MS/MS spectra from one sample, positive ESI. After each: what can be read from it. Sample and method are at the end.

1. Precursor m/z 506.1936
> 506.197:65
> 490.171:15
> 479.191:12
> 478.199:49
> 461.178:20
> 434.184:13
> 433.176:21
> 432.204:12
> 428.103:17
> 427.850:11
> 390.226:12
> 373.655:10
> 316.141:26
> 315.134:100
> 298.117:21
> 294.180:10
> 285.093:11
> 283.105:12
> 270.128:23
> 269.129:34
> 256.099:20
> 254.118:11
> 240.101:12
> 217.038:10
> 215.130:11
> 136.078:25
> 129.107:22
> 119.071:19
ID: Unknown. Retention time: 2.3 min.

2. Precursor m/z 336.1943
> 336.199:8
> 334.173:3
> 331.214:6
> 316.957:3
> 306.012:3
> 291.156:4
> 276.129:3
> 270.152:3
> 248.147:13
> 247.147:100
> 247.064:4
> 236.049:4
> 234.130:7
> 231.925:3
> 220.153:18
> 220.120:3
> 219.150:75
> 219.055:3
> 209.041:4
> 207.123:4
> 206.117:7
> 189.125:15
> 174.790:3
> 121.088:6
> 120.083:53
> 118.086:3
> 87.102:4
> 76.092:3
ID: Ion C17H26N3O4+, likely [M+H]+ of C17H25N3O4; structure open. Confidence 0.94. Retention time: 1.9 min.
Assigned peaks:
120.083: C8H10N+
189.125: C8H17N2O3+
206.117: C12H16NO2+
219.150: C13H19N2O+
247.147: C14H19N2O2+
Structure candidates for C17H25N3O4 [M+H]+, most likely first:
Phe-Val-Ala, CC(NC(=O)C(NC(=O)C(N)Cc1ccccc1)C(C)C)C(=O)O 38%
not listed 62%

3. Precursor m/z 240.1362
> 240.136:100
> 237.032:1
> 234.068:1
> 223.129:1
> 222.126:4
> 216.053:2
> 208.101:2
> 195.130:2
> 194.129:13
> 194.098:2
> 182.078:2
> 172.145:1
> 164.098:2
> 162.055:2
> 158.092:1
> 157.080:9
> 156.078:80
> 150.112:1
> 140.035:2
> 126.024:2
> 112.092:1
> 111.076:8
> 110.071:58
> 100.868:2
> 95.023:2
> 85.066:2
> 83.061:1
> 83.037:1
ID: Ion C11H18N3O3+, likely [M+H]+ of C11H17N3O3; structure open. Confidence 0.97. Retention time: 0.5 min.
Assigned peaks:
110.071: C5H8N3+
156.078: C6H10N3O2+
194.129: C10H16N3O+
222.126: C11H16N3O2+
240.136: C11H18N3O3+ precursor
Structure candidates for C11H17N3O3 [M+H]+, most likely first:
CC(C)CC(=O)NC(Cc1cnc[nH]1)C(=O)O 11%
3-(1H-imidazol-5-yl)-2-(pentanoylamino)propanoic acid, CCCCC(=O)NC(Cc1cnc[nH]1)C(=O)O (in silico) 4%
not listed 85%

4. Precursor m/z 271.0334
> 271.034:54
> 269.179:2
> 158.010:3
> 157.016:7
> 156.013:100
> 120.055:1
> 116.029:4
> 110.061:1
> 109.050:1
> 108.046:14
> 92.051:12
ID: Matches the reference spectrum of sulfamethizole. Formula C9H10N4O2S2, ion [M+H]+, structure Cc1nnc(NS(=O)(=O)c2ccc(N)cc2)s1. Regioisomers cannot be ruled out by MS2. Retention time: 2.2 min.
Assigned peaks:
92.051: C6H6N+
108.046: C6H6NO+
116.029: C3H6N3S+
156.013: C6H6NO2S+
158.010: C6H8NS2+
271.034: C9H11N4O2S2+ precursor

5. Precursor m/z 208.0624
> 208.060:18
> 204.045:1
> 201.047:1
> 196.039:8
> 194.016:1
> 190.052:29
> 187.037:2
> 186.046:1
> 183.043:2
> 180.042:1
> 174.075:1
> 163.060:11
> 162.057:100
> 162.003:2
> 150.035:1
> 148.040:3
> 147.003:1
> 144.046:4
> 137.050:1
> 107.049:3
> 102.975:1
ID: Ion C10H10NO4+, likely [M+H]+ of C10H9NO4; structure open. Confidence 0.96. Retention time: 1.5 min.
Assigned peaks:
162.057: C9H8NO2+
190.052: C10H8NO3+
208.060: C10H10NO4+ precursor
Structure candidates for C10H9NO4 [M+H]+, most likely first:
2-(6-hydroxy-2-oxo-1,3-dihydroindol-3-yl)acetic acid, O=C(O)CC1C(=O)Nc2cc(O)ccc21 8%
2-(7-hydroxy-2-oxo-1,3-dihydroindol-3-yl)acetic acid, O=C(O)CC1C(=O)Nc2c(O)cccc21 7%
2-(5-hydroxy-2-oxo-1,3-dihydroindol-3-yl)acetic acid, O=C(O)CC1C(=O)Nc2ccc(O)cc21 (in silico) 5%
not listed 80%

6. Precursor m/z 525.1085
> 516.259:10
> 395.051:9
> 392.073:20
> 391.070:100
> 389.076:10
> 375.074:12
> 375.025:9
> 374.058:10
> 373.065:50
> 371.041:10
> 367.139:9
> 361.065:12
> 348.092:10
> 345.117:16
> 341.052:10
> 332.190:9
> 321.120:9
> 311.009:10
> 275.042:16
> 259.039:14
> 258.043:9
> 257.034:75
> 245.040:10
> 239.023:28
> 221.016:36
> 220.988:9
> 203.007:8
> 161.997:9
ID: Not annotated. Retention time: 1.5 min.

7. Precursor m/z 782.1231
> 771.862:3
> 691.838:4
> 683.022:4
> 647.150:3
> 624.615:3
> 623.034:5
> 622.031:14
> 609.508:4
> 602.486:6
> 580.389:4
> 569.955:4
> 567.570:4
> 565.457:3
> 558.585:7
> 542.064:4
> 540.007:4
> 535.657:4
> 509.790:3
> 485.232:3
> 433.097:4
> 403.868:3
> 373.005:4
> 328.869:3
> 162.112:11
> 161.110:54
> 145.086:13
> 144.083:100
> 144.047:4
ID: Unknown. Retention time: 1.2 min.

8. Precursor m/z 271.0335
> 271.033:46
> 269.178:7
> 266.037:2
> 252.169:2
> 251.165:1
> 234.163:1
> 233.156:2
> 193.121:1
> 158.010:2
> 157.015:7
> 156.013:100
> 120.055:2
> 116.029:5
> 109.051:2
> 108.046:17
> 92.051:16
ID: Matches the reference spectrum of sulfamethizole. Formula C9H10N4O2S2, ion [M+H]+, structure Cc1nnc(NS(=O)(=O)c2ccc(N)cc2)s1. Retention time: 2.2 min.
Assigned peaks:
92.051: C6H6N+
108.046: C6H6NO+
116.029: C3H6N3S+
156.013: C6H6NO2S+
158.010: C6H8NS2+
271.033: C9H11N4O2S2+ precursor

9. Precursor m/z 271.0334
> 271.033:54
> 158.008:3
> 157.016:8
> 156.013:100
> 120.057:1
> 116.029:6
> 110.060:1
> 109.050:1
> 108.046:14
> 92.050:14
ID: [M+H]+, C9H10N4O2S2, Cc1nnc(NS(=O)(=O)c2ccc(N)cc2)s1, sulfamethizole [level 2]. Retention time: 2.2 min.
Assigned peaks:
92.050: C6H6N+
108.046: C6H6NO+
116.029: C3H6N3S+
156.013: C6H6NO2S+
271.033: C9H11N4O2S2+ precursor

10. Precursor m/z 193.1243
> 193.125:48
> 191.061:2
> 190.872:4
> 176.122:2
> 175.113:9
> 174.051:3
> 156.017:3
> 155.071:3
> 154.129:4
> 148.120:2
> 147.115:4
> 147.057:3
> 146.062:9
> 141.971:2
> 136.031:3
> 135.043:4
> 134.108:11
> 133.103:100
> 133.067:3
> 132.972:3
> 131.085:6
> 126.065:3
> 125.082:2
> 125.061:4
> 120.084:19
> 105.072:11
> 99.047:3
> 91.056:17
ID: Ion formula C12H17O2+; adduct and structure open. Confidence 1.00. Retention time: 2.3 min.
Assigned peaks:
91.056: C7H7+
105.072: C8H9+
125.061: C7H9O2+
131.085: C10H11+
133.103: C10H13+
135.043: C8H7O2+
175.113: C12H15O+
193.125: C12H17O2+ precursor
Structure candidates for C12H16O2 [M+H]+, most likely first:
8-tricyclo[5.2.1.02,6]dec-4-enyl acetate, CC(=O)OC1CC2CC1C1C=CCC21 12%
3a,4,5,5a,6,7,8,9b-octahydro-3H-benzo[g][1]benzofuran-2-one, O=C1CC2CCC3CCCC=C3C2O1 6%
not listed 82%

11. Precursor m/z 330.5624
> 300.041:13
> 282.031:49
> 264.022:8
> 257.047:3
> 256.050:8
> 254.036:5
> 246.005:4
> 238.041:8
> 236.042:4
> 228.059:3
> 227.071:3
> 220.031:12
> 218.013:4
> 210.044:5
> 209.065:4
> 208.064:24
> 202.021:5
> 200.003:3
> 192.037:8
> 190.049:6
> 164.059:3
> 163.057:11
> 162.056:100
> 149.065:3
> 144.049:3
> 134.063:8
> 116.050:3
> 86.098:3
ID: No confident match or formula. Retention time: 1.5 min.

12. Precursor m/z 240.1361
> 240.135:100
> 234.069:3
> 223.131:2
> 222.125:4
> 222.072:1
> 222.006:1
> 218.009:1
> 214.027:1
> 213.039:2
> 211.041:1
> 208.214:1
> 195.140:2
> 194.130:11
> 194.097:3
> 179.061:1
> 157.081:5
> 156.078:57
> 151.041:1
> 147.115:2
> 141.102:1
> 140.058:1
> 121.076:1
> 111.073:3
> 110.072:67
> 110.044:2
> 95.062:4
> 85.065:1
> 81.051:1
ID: Ion C11H18N3O3+, likely [M+H]+ of C11H17N3O3; structure open. Confidence 0.97. Retention time: 0.6 min.
Assigned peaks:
95.062: C5H7N2+
110.072: C5H8N3+
156.078: C6H10N3O2+
194.130: C10H16N3O+
222.125: C11H16N3O2+
240.135: C11H18N3O3+ precursor
Structure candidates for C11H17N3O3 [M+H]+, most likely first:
CC(C)CC(=O)NC(Cc1cnc[nH]1)C(=O)O 11%
3-(1H-imidazol-5-yl)-2-(pentanoylamino)propanoic acid, CCCCC(=O)NC(Cc1cnc[nH]1)C(=O)O (in silico) 4%
not listed 85%

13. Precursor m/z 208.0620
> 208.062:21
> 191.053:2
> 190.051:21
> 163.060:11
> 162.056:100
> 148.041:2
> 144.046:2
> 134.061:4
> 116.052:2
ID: Ion formula C10H10NO4+; adduct and structure open. Confidence 1.00. Retention time: 1.5 min.
Assigned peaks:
134.061: C8H8NO+
162.056: C9H8NO2+
190.051: C10H8NO3+
208.062: C10H10NO4+ precursor

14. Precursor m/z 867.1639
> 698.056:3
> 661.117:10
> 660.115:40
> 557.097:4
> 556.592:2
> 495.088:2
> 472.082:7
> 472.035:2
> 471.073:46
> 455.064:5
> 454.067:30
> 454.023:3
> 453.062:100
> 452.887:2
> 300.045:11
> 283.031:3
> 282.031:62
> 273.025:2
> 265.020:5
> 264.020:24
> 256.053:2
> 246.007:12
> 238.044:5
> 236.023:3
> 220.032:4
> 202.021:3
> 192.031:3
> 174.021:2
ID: Unknown. Retention time: 1.6 min.

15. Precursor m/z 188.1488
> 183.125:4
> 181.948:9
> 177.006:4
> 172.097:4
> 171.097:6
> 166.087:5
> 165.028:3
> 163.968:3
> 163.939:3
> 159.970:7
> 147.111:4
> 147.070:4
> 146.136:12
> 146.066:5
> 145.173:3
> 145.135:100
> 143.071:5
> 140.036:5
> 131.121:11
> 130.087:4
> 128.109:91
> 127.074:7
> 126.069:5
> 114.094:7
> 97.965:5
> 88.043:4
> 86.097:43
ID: No confident match or formula. Retention time: 0.8 min.

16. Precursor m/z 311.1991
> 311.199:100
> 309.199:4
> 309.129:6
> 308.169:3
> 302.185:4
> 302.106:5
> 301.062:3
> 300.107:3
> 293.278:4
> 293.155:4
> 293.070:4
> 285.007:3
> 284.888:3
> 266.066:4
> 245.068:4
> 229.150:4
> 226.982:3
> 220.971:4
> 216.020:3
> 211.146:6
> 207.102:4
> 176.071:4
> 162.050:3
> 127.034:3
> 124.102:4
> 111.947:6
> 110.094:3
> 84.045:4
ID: Unknown. Retention time: 2.1 min.

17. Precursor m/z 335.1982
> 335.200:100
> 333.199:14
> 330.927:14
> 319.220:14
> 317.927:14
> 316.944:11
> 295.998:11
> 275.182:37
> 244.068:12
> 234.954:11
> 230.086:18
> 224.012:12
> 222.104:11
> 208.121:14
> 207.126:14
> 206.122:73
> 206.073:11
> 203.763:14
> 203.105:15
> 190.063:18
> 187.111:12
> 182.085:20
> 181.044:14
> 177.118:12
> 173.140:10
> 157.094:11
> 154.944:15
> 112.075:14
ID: Unassigned. Retention time: 1.2 min.

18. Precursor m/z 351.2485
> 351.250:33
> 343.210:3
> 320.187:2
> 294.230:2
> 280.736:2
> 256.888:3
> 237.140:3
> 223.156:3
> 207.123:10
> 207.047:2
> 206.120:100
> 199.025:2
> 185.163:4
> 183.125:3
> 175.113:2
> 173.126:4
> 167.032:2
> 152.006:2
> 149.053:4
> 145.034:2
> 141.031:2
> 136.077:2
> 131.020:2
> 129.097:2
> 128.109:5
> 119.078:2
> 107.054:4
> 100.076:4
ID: No confident match or formula. Retention time: 2.0 min.

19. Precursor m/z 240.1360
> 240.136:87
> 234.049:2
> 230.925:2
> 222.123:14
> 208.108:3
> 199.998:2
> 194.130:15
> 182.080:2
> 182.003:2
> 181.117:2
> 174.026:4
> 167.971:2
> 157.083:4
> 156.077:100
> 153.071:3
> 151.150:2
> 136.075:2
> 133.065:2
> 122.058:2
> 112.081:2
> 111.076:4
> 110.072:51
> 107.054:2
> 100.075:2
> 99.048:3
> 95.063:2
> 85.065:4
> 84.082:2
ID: Ion C11H18N3O3+, likely [M+H]+ of C11H17N3O3; structure open. Likely class: Carboxylic acids and derivatives. Confidence 0.96. Retention time: 0.5 min.
Assigned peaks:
110.072: C5H8N3+
156.077: C6H10N3O2+
194.130: C10H16N3O+
222.123: C11H16N3O2+
240.136: C11H18N3O3+ precursor
Structure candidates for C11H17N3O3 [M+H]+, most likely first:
CC(C)CC(=O)NC(Cc1cnc[nH]1)C(=O)O 11%
3-(1H-imidazol-5-yl)-2-(pentanoylamino)propanoic acid, CCCCC(=O)NC(Cc1cnc[nH]1)C(=O)O (in silico) 4%
not listed 85%

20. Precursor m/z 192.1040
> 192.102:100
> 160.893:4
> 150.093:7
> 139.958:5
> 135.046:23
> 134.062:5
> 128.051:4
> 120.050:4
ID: Ion formula C11H14NO2+; adduct and structure open. Confidence 0.92. Retention time: 2.1 min.
Assigned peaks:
128.051: C9H6N+
134.062: C8H8NO+
135.046: C8H7O2+
150.093: C9H12NO+
192.102: C11H14NO2+ precursor

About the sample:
Sample origin: Homo sapiens
Instrument: impact
Clinical group: healthy
Extract: ethanol-water (9:1)
Material: feces
Time: day 24
Method: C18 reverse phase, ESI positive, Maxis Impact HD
Project: Malawi Legume Study
